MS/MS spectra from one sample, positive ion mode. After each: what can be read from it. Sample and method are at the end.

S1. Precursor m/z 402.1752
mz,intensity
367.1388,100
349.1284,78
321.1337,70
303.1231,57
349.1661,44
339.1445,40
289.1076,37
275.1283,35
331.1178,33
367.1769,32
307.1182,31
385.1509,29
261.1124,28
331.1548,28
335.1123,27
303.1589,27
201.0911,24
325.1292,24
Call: C18H28NO9+; most likely C18H24O9 as [M+NH4]+. No structure assigned. RT = 3.5 min.
Assigned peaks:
  201.0911 = C13H13O2+
  261.1124 = C15H17O4+
  275.1283 = C16H19O4+
  289.1076 = C16H17O5+
  303.1231 = C17H19O5+
  307.1182 = C16H19O6+
  321.1337 = C17H21O6+
  325.1292 = C16H21O7+
  331.1178 = C18H19O6+
  335.1123 = C17H19O7+
  339.1445 = C17H23O7+
  349.1284 = C18H21O7+
  367.1388 = C18H23O8+
  385.1509 = C18H25O9+

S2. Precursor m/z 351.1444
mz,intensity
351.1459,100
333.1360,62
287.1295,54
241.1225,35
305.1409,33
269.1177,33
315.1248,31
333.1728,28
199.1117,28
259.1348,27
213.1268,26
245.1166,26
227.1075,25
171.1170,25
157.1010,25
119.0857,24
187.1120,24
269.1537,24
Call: Ion formula C18H23O7+; adduct and structure open. RT = 3.5 min.
Assigned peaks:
  119.0857 = C9H11+
  157.1010 = C12H13+
  171.1170 = C13H15+
  187.1120 = C13H15O+
  199.1117 = C14H15O+
  213.1268 = C15H17O+
  227.1075 = C15H15O2+
  241.1225 = C16H17O2+
  245.1166 = C15H17O3+
  259.1348 = C16H19O3+
  269.1177 = C17H17O3+
  287.1295 = C17H19O4+
  305.1409 = C17H21O5+
  315.1248 = C18H19O5+
  333.1360 = C18H21O6+
  351.1459 = C18H23O7+ (precursor)

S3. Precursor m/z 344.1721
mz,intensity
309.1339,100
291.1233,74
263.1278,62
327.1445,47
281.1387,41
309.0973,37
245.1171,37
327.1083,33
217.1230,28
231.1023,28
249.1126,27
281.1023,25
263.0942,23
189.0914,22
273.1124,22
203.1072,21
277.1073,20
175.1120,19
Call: C16H26NO7+; most likely C16H22O7 as [M+NH4]+. No structure assigned. RT = 3.5 min.
Assigned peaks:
  175.1120 = C12H15O+
  189.0914 = C12H13O2+
  203.1072 = C13H15O2+
  217.1230 = C14H17O2+
  231.1023 = C14H15O3+
  245.1171 = C15H17O3+
  249.1126 = C14H17O4+
  263.1278 = C15H19O4+
  273.1124 = C16H17O4+
  277.1073 = C15H17O5+
  281.1023 = C14H17O6+
  281.1387 = C15H21O5+
  291.1233 = C16H19O5+
  309.1339 = C16H21O6+
  327.1445 = C16H23O7+

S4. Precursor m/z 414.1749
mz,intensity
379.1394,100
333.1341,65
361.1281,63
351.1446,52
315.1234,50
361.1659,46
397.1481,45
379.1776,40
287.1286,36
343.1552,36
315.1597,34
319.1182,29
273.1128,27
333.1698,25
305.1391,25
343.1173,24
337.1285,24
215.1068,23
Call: C19H28NO9+; most likely C19H24O9 as [M+NH4]+. No structure assigned. RT = 3.5 min.
Assigned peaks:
  215.1068 = C14H15O2+
  273.1128 = C16H17O4+
  287.1286 = C17H19O4+
  305.1391 = C17H21O5+
  315.1234 = C18H19O5+
  319.1182 = C17H19O6+
  333.1341 = C18H21O6+
  337.1285 = C17H21O7+
  343.1173 = C19H19O6+
  351.1446 = C18H23O7+
  361.1281 = C19H21O7+
  379.1394 = C19H23O8+

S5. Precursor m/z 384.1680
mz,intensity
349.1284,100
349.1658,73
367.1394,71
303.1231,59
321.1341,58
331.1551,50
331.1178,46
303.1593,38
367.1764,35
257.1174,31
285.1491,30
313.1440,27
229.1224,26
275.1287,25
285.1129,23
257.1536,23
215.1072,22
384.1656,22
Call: C18H26NO8+; most likely C18H22O8 as [M+NH4]+. No structure assigned. RT = 3.6 min.
Assigned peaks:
  215.1072 = C14H15O2+
  229.1224 = C15H17O2+
  257.1174 = C16H17O3+
  257.1536 = C17H21O2+
  275.1287 = C16H19O4+
  285.1129 = C17H17O4+
  303.1231 = C17H19O5+
  321.1341 = C17H21O6+
  331.1178 = C18H19O6+
  349.1284 = C18H21O7+
  367.1394 = C18H23O8+
  384.1656 = C18H26NO8+ (precursor)

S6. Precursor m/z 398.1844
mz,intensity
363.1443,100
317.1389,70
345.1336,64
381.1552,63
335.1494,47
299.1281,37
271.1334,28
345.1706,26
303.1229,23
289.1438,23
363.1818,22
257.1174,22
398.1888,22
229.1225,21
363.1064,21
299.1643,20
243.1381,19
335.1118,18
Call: C19H28NO8+; most likely C19H24O8 as [M+NH4]+. No structure assigned. RT = 3.6 min.
Assigned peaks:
  229.1225 = C15H17O2+
  243.1381 = C16H19O2+
  257.1174 = C16H17O3+
  271.1334 = C17H19O3+
  289.1438 = C17H21O4+
  299.1281 = C18H19O4+
  303.1229 = C17H19O5+
  317.1389 = C18H21O5+
  335.1118 = C17H19O7+
  335.1494 = C18H23O6+
  345.1336 = C19H21O6+
  363.1443 = C19H23O7+
  381.1552 = C19H25O8+

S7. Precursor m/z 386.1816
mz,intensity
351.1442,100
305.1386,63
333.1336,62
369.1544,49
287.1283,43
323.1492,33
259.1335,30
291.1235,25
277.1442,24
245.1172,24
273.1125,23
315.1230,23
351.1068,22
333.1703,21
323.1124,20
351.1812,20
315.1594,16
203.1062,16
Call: C18H28NO8+; most likely C18H24O8 as [M+NH4]+. No structure assigned. RT = 3.6 min.
Assigned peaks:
  203.1062 = C13H15O2+
  245.1172 = C15H17O3+
  259.1335 = C16H19O3+
  273.1125 = C16H17O4+
  277.1442 = C16H21O4+
  287.1283 = C17H19O4+
  291.1235 = C16H19O5+
  305.1386 = C17H21O5+
  315.1230 = C18H19O5+
  323.1124 = C16H19O7+
  323.1492 = C17H23O6+
  333.1336 = C18H21O6+
  351.1442 = C18H23O7+
  369.1544 = C18H25O8+

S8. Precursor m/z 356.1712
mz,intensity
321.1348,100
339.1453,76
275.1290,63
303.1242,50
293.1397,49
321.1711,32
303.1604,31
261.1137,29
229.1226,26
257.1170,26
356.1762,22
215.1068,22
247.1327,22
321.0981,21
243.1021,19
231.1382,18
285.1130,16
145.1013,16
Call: C17H26NO7+; most likely C17H22O7 as [M+NH4]+. No structure assigned. RT = 3.6 min.
Assigned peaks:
  145.1013 = C11H13+
  215.1068 = C14H15O2+
  229.1226 = C15H17O2+
  231.1382 = C15H19O2+
  243.1021 = C15H15O3+
  247.1327 = C15H19O3+
  257.1170 = C16H17O3+
  261.1137 = C15H17O4+
  275.1290 = C16H19O4+
  285.1130 = C17H17O4+
  293.1397 = C16H21O5+
  303.1242 = C17H19O5+
  321.1348 = C17H21O6+
  339.1453 = C17H23O7+

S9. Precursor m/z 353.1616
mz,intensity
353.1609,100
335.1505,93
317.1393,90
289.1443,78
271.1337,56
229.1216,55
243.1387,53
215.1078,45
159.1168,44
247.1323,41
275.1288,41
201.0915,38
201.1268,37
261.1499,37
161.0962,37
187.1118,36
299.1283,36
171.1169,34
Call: C18H25O7+; most likely C18H24O7 as [M+H]+. No structure assigned. RT = 3.6 min.
Assigned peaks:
  159.1168 = C12H15+
  161.0962 = C11H13O+
  171.1169 = C13H15+
  187.1118 = C13H15O+
  201.0915 = C13H13O2+
  215.1078 = C14H15O2+
  243.1387 = C16H19O2+
  247.1323 = C15H19O3+
  261.1499 = C16H21O3+
  271.1337 = C17H19O3+
  275.1288 = C16H19O4+
  289.1443 = C17H21O4+
  299.1283 = C18H19O4+
  317.1393 = C18H21O5+
  335.1505 = C18H23O6+
  353.1609 = C18H25O7+ (precursor)

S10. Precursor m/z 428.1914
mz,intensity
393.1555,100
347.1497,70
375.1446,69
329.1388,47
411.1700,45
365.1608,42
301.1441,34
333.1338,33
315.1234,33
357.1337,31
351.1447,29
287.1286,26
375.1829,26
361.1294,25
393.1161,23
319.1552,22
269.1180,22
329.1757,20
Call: C20H30NO9+; most likely C20H26O9 as [M+NH4]+. No structure assigned. RT = 3.6 min.
Assigned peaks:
  269.1180 = C17H17O3+
  287.1286 = C17H19O4+
  301.1441 = C18H21O4+
  315.1234 = C18H19O5+
  319.1552 = C18H23O5+
  329.1388 = C19H21O5+
  333.1338 = C18H21O6+
  347.1497 = C19H23O6+
  351.1447 = C18H23O7+
  357.1337 = C20H21O6+
  361.1294 = C19H21O7+
  365.1608 = C19H25O7+
  375.1446 = C20H23O7+
  393.1555 = C20H25O8+

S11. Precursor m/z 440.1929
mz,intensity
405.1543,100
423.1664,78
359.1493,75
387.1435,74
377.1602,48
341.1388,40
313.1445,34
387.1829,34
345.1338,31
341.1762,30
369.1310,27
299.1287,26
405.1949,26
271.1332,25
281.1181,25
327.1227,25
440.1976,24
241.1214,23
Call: C21H30NO9+; most likely C21H26O9 as [M+NH4]+. No structure assigned. RT = 3.7 min.
Assigned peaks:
  271.1332 = C17H19O3+
  281.1181 = C18H17O3+
  299.1287 = C18H19O4+
  313.1445 = C19H21O4+
  327.1227 = C19H19O5+
  341.1388 = C20H21O5+
  345.1338 = C19H21O6+
  359.1493 = C20H23O6+
  377.1602 = C20H25O7+
  387.1435 = C21H23O7+
  405.1543 = C21H25O8+
  423.1664 = C21H27O9+
  440.1976 = C21H30NO9+ (precursor)

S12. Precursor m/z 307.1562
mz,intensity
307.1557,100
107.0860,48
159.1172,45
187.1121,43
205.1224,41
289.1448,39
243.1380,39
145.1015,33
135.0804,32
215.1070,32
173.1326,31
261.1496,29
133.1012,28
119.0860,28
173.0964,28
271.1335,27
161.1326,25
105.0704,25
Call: The ion is best explained as C17H23O5+. RT = 3.7 min.
Assigned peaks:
  105.0704 = C8H9+
  107.0860 = C8H11+
  119.0860 = C9H11+
  133.1012 = C10H13+
  135.0804 = C9H11O+
  145.1015 = C11H13+
  159.1172 = C12H15+
  161.1326 = C12H17+
  173.0964 = C12H13O+
  173.1326 = C13H17+
  187.1121 = C13H15O+
  205.1224 = C13H17O2+
  215.1070 = C14H15O2+
  243.1380 = C16H19O2+
  261.1496 = C16H21O3+
  271.1335 = C17H19O3+
  289.1448 = C17H21O4+
  307.1557 = C17H23O5+ (precursor)

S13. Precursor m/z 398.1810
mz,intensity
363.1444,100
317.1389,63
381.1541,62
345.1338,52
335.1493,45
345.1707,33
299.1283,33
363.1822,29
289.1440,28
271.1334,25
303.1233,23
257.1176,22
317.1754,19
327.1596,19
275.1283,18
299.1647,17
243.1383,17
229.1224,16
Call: C19H28NO8+; most likely C19H24O8 as [M+NH4]+. No structure assigned. RT = 3.7 min.
Assigned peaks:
  229.1224 = C15H17O2+
  243.1383 = C16H19O2+
  257.1176 = C16H17O3+
  271.1334 = C17H19O3+
  275.1283 = C16H19O4+
  289.1440 = C17H21O4+
  299.1283 = C18H19O4+
  303.1233 = C17H19O5+
  317.1389 = C18H21O5+
  335.1493 = C18H23O6+
  345.1338 = C19H21O6+
  363.1444 = C19H23O7+
  381.1541 = C19H25O8+

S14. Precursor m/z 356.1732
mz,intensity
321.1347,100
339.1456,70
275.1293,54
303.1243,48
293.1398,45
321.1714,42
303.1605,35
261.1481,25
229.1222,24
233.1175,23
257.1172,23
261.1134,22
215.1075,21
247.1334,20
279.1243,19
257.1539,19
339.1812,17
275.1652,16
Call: C17H26NO7+; most likely C17H22O7 as [M+NH4]+. No structure assigned. RT = 3.7 min.
Assigned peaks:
  215.1075 = C14H15O2+
  229.1222 = C15H17O2+
  233.1175 = C14H17O3+
  247.1334 = C15H19O3+
  257.1172 = C16H17O3+
  261.1134 = C15H17O4+
  261.1481 = C16H21O3+
  275.1293 = C16H19O4+
  279.1243 = C15H19O5+
  293.1398 = C16H21O5+
  303.1243 = C17H19O5+
  321.1347 = C17H21O6+
  339.1456 = C17H23O7+

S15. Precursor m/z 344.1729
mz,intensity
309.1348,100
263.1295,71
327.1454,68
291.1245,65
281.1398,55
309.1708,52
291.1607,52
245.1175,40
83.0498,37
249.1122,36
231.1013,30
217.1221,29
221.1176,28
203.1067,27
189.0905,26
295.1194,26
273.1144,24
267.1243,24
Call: C16H26NO7+; most likely C16H22O7 as [M+NH4]+. No structure assigned. RT = 3.7 min.
Assigned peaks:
  83.0498 = C5H7O+
  203.1067 = C13H15O2+
  217.1221 = C14H17O2+
  221.1176 = C13H17O3+
  231.1013 = C14H15O3+
  245.1175 = C15H17O3+
  249.1122 = C14H17O4+
  263.1295 = C15H19O4+
  267.1243 = C14H19O5+
  273.1144 = C16H17O4+
  281.1398 = C15H21O5+
  291.1245 = C16H19O5+
  295.1194 = C15H19O6+
  309.1348 = C16H21O6+
  327.1454 = C16H23O7+

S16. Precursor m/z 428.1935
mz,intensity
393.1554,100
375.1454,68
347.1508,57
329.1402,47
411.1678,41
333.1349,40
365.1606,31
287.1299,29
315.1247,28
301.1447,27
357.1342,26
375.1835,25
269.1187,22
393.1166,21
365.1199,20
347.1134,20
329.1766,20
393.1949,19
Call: C20H30NO9+; most likely C20H26O9 as [M+NH4]+. No structure assigned. RT = 3.7 min.
Assigned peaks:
  269.1187 = C17H17O3+
  287.1299 = C17H19O4+
  301.1447 = C18H21O4+
  315.1247 = C18H19O5+
  329.1402 = C19H21O5+
  333.1349 = C18H21O6+
  347.1134 = C18H19O7+
  347.1508 = C19H23O6+
  357.1342 = C20H21O6+
  365.1606 = C19H25O7+
  375.1454 = C20H23O7+
  393.1554 = C20H25O8+
  411.1678 = C20H27O9+

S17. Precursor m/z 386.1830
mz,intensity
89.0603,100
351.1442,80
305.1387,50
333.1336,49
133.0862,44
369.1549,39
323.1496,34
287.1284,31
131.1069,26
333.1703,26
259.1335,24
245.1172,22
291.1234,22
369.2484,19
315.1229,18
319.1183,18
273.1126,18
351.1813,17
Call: C18H28NO8+; most likely C18H24O8 as [M+NH4]+. No structure assigned. RT = 3.7 min.
Assigned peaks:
  89.0603 = C4H9O2+
  131.1069 = C7H15O2+
  133.0862 = C6H13O3+
  245.1172 = C15H17O3+
  259.1335 = C16H19O3+
  273.1126 = C16H17O4+
  287.1284 = C17H19O4+
  291.1234 = C16H19O5+
  305.1387 = C17H21O5+
  315.1229 = C18H19O5+
  319.1183 = C17H19O6+
  323.1496 = C17H23O6+
  333.1336 = C18H21O6+
  351.1442 = C18H23O7+
  369.1549 = C18H25O8+

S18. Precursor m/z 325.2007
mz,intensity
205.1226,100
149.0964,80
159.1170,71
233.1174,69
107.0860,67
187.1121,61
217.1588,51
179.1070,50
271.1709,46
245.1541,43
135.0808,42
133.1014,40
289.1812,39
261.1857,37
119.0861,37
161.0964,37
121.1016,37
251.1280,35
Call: Ion formula C18H29O5+; adduct and structure open. RT = 3.7 min.
Assigned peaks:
  107.0860 = C8H11+
  119.0861 = C9H11+
  121.1016 = C9H13+
  133.1014 = C10H13+
  135.0808 = C9H11O+
  149.0964 = C10H13O+
  159.1170 = C12H15+
  161.0964 = C11H13O+
  179.1070 = C11H15O2+
  205.1226 = C13H17O2+
  217.1588 = C15H21O+
  245.1541 = C16H21O2+
  251.1280 = C14H19O4+
  261.1857 = C17H25O2+
  271.1709 = C18H23O2+
  289.1812 = C18H25O3+

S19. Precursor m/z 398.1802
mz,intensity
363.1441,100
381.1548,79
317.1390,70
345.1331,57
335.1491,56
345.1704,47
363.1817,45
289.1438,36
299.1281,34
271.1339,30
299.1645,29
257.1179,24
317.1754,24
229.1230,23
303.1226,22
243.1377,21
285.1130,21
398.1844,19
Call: C19H28NO8+; most likely C19H24O8 as [M+NH4]+. No structure assigned. RT = 3.8 min.
Assigned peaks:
  229.1230 = C15H17O2+
  243.1377 = C16H19O2+
  257.1179 = C16H17O3+
  271.1339 = C17H19O3+
  285.1130 = C17H17O4+
  289.1438 = C17H21O4+
  299.1281 = C18H19O4+
  303.1226 = C17H19O5+
  317.1390 = C18H21O5+
  335.1491 = C18H23O6+
  345.1331 = C19H21O6+
  363.1441 = C19H23O7+
  381.1548 = C19H25O8+
  398.1844 = C19H28NO8+ (precursor)

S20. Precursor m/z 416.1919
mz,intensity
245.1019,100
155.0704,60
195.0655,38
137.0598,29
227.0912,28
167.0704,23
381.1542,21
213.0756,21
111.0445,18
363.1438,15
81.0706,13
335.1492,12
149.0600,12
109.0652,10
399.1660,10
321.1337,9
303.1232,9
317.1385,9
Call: C19H30NO9+; most likely C19H26O9 as [M+NH4]+. No structure assigned. RT = 3.8 min.
Assigned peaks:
  81.0706 = C6H9+
  109.0652 = C7H9O+
  111.0445 = C6H7O2+
  137.0598 = C8H9O2+
  149.0600 = C9H9O2+
  155.0704 = C8H11O3+
  167.0704 = C9H11O3+
  195.0655 = C10H11O4+
  213.0756 = C10H13O5+
  227.0912 = C11H15O5+
  245.1019 = C11H17O6+
  303.1232 = C17H19O5+
  317.1385 = C18H21O5+
  321.1337 = C17H21O6+
  335.1492 = C18H23O6+
  363.1438 = C19H23O7+
  381.1542 = C19H25O8+
  399.1660 = C19H27O9+

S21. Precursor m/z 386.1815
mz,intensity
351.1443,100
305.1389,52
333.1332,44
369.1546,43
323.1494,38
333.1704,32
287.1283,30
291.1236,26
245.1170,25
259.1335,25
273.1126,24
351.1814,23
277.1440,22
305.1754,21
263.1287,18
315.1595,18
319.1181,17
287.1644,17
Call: C18H28NO8+; most likely C18H24O8 as [M+NH4]+. No structure assigned. RT = 3.8 min.
Assigned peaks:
  245.1170 = C15H17O3+
  259.1335 = C16H19O3+
  263.1287 = C15H19O4+
  273.1126 = C16H17O4+
  277.1440 = C16H21O4+
  287.1283 = C17H19O4+
  291.1236 = C16H19O5+
  305.1389 = C17H21O5+
  319.1181 = C17H19O6+
  323.1494 = C17H23O6+
  333.1332 = C18H21O6+
  351.1443 = C18H23O7+
  369.1546 = C18H25O8+

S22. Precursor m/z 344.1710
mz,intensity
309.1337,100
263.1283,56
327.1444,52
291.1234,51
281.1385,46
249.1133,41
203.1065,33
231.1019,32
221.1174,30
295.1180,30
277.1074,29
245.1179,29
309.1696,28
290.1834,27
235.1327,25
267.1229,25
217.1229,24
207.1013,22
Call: C16H26NO7+; most likely C16H22O7 as [M+NH4]+. No structure assigned. RT = 3.8 min.
Assigned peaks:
  203.1065 = C13H15O2+
  207.1013 = C12H15O3+
  217.1229 = C14H17O2+
  221.1174 = C13H17O3+
  231.1019 = C14H15O3+
  235.1327 = C14H19O3+
  245.1179 = C15H17O3+
  249.1133 = C14H17O4+
  263.1283 = C15H19O4+
  267.1229 = C14H19O5+
  277.1074 = C15H17O5+
  281.1385 = C15H21O5+
  291.1234 = C16H19O5+
  295.1180 = C15H19O6+
  309.1337 = C16H21O6+
  327.1444 = C16H23O7+

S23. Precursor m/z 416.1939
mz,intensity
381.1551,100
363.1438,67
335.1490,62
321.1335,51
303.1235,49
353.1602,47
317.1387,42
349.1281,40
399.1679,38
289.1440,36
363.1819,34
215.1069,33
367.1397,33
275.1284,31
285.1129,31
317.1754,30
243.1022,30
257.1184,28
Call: C19H30NO9+; most likely C19H26O9 as [M+NH4]+. No structure assigned. RT = 3.8 min.
Assigned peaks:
  215.1069 = C14H15O2+
  257.1184 = C16H17O3+
  275.1284 = C16H19O4+
  285.1129 = C17H17O4+
  289.1440 = C17H21O4+
  303.1235 = C17H19O5+
  317.1387 = C18H21O5+
  321.1335 = C17H21O6+
  335.1490 = C18H23O6+
  349.1281 = C18H21O7+
  353.1602 = C18H25O7+
  363.1438 = C19H23O7+
  367.1397 = C18H23O8+
  381.1551 = C19H25O8+
  399.1679 = C19H27O9+

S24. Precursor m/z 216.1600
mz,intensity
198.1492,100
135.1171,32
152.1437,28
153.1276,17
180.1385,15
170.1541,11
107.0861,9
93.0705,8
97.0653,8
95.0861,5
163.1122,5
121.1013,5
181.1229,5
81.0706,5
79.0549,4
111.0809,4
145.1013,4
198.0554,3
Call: C11H22NO3+; most likely C11H21NO3 as [M+H]+. No structure assigned. RT = 3.8 min.
Assigned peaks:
  81.0706 = C6H9+
  93.0705 = C7H9+
  95.0861 = C7H11+
  97.0653 = C6H9O+
  107.0861 = C8H11+
  121.1013 = C9H13+
  135.1171 = C10H15+
  152.1437 = C10H18N+
  153.1276 = C10H17O+
  163.1122 = C11H15O+
  170.1541 = C10H20NO+
  180.1385 = C11H18NO+
  181.1229 = C11H17O2+
  198.1492 = C11H20NO2+
Ranked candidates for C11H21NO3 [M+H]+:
  11-amino-11-oxoundecanoic acid, NC(=O)CCCCCCCCCC(=O)O (in silico) 0.19
  11-amino-2-oxoundecanoic acid, NCCCCCCCCCC(=O)C(=O)O 0.03
  not listed 0.78

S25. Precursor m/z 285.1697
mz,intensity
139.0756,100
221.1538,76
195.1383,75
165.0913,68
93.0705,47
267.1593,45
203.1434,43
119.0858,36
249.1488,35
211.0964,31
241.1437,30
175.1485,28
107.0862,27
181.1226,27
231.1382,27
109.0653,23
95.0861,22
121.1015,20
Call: C15H25O5+; most likely C15H24O5 as [M+H]+. No structure assigned. RT = 3.9 min.
Assigned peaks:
  93.0705 = C7H9+
  95.0861 = C7H11+
  107.0862 = C8H11+
  109.0653 = C7H9O+
  119.0858 = C9H11+
  121.1015 = C9H13+
  139.0756 = C8H11O2+
  165.0913 = C10H13O2+
  175.1485 = C13H19+
  181.1226 = C11H17O2+
  195.1383 = C12H19O2+
  203.1434 = C14H19O+
  211.0964 = C11H15O4+
  221.1538 = C14H21O2+
  231.1382 = C15H19O2+
  241.1437 = C13H21O4+
  249.1488 = C15H21O3+
  267.1593 = C15H23O4+

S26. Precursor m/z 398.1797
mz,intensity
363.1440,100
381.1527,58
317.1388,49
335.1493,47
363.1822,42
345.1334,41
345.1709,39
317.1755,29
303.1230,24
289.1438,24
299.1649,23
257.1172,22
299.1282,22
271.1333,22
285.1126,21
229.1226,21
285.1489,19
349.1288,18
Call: C19H28NO8+; most likely C19H24O8 as [M+NH4]+. No structure assigned. RT = 3.9 min.
Assigned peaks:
  229.1226 = C15H17O2+
  257.1172 = C16H17O3+
  271.1333 = C17H19O3+
  285.1126 = C17H17O4+
  285.1489 = C18H21O3+
  289.1438 = C17H21O4+
  299.1282 = C18H19O4+
  303.1230 = C17H19O5+
  317.1388 = C18H21O5+
  335.1493 = C18H23O6+
  345.1334 = C19H21O6+
  349.1288 = C18H21O7+
  363.1440 = C19H23O7+

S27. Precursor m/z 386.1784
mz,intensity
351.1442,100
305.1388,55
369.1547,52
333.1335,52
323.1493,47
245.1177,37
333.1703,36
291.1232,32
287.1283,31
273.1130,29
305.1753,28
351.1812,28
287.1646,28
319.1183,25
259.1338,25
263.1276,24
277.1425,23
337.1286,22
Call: C18H28NO8+; most likely C18H24O8 as [M+NH4]+. No structure assigned. RT = 3.9 min.
Assigned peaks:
  245.1177 = C15H17O3+
  259.1338 = C16H19O3+
  263.1276 = C15H19O4+
  273.1130 = C16H17O4+
  287.1283 = C17H19O4+
  291.1232 = C16H19O5+
  305.1388 = C17H21O5+
  319.1183 = C17H19O6+
  323.1493 = C17H23O6+
  333.1335 = C18H21O6+
  337.1286 = C17H21O7+
  351.1442 = C18H23O7+
  369.1547 = C18H25O8+

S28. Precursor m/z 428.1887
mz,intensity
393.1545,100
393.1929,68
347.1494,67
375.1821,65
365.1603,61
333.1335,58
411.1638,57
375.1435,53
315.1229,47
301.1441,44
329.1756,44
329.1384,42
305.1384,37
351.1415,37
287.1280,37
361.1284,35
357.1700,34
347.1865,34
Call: C20H30NO9+; most likely C20H26O9 as [M+NH4]+. No structure assigned. RT = 3.9 min.
Assigned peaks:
  287.1280 = C17H19O4+
  301.1441 = C18H21O4+
  305.1384 = C17H21O5+
  315.1229 = C18H19O5+
  329.1384 = C19H21O5+
  333.1335 = C18H21O6+
  347.1494 = C19H23O6+
  361.1284 = C19H21O7+
  365.1603 = C19H25O7+
  375.1435 = C20H23O7+
  393.1545 = C20H25O8+

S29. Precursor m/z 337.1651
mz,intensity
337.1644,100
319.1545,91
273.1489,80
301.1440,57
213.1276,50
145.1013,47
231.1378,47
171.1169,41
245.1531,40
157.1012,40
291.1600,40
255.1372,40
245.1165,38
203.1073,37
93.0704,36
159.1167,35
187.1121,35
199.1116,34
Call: Ion formula C18H25O6+; adduct and structure open. RT = 3.9 min.
Assigned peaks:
  93.0704 = C7H9+
  145.1013 = C11H13+
  157.1012 = C12H13+
  159.1167 = C12H15+
  171.1169 = C13H15+
  187.1121 = C13H15O+
  199.1116 = C14H15O+
  203.1073 = C13H15O2+
  213.1276 = C15H17O+
  231.1378 = C15H19O2+
  245.1165 = C15H17O3+
  245.1531 = C16H21O2+
  273.1489 = C17H21O3+
  291.1600 = C17H23O4+
  301.1440 = C18H21O4+
  319.1545 = C18H23O5+
  337.1644 = C18H25O6+ (precursor)

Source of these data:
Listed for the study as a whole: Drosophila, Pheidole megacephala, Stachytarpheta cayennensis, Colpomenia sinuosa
Acquired on: Q Exactive
Run details: extract: methanol (100%); latitude and longitude as deposited: 21.64 N, 158.07 W; method: C18 reverse phase, positive mode, Q Exactive; material: seawater dissolved organic matter
Title: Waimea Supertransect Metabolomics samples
